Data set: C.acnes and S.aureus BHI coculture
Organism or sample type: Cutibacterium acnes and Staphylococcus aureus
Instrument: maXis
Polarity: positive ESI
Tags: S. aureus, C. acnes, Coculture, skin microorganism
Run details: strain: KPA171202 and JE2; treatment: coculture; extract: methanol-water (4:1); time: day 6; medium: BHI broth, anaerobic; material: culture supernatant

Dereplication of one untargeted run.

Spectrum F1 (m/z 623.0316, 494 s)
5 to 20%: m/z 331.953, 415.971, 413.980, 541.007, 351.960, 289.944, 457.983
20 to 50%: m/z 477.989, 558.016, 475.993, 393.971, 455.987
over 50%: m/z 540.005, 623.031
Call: Unknown.

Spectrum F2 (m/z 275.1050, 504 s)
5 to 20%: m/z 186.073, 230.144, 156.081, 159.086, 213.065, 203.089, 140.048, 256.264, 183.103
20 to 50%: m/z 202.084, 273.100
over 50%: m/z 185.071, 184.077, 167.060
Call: Not annotated.

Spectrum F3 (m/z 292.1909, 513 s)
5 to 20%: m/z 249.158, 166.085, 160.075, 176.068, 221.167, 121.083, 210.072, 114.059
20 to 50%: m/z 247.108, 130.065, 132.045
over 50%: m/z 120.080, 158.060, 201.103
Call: C17H26NO3+; most likely C17H25NO3 as [M+H]+. No structure assigned. Class: Carboxylic acids and derivatives. Estimated probability 0.92.
Structure candidates for C17H25NO3 [M+H]+, most likely first: Phe-C8:0, CCCCCCCC(=O)NC(Cc1ccccc1)C(=O)O (20%); something else (80%)
Peak assignments: 166.085: C9H12NO2+; 160.075: C10H10NO+; 158.060: C10H8NO+; 130.065: C9H8N+; 120.080: C8H10N+

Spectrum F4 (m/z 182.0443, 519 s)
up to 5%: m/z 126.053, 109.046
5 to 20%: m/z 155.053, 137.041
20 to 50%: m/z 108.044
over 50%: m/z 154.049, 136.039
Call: C8H8NO4+; most likely C8H7NO4 as [M+H]+. No structure assigned. Estimated probability 0.94.
Peak assignments: 154.049: C7H8NO3+; 136.039: C7H6NO2+; 108.044: C6H6NO+

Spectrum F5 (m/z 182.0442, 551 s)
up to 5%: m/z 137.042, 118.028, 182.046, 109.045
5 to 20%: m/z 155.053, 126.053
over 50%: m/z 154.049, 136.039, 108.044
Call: C8H8NO4+; most likely C8H7NO4 as [M+H]+. No structure assigned. Estimated probability 0.94.
Peak assignments: 154.049: C7H8NO3+; 136.039: C7H6NO2+; 118.028: C7H4NO+; 108.044: C6H6NO+

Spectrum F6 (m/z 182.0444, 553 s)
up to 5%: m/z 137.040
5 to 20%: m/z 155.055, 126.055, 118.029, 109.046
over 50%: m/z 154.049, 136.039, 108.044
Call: C8H8NO4+; most likely C8H7NO4 as [M+H]+. No structure assigned. Estimated probability 0.94.
Peak assignments: 154.049: C7H8NO3+; 136.039: C7H6NO2+; 126.055: C6H8NO2+; 118.029: C7H4NO+; 108.044: C6H6NO+

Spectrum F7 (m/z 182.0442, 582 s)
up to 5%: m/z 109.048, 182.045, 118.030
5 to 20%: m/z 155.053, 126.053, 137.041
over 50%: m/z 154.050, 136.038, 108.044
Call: C8H8NO4+; most likely C8H7NO4 as [M+H]+. No structure assigned. Estimated probability 0.94.
Peak assignments: 182.045: C8H8NO4+ (precursor); 154.050: C7H8NO3+; 136.038: C7H6NO2+; 108.044: C6H6NO+

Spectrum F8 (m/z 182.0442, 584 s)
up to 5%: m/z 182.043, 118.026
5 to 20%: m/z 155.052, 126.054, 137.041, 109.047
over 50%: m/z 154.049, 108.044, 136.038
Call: C8H8NO4+; most likely C8H7NO4 as [M+H]+. No structure assigned. Estimated probability 0.94.
Peak assignments: 182.043: C8H8NO4+ (precursor); 154.049: C7H8NO3+; 136.038: C7H6NO2+; 126.054: C6H8NO2+; 108.044: C6H6NO+
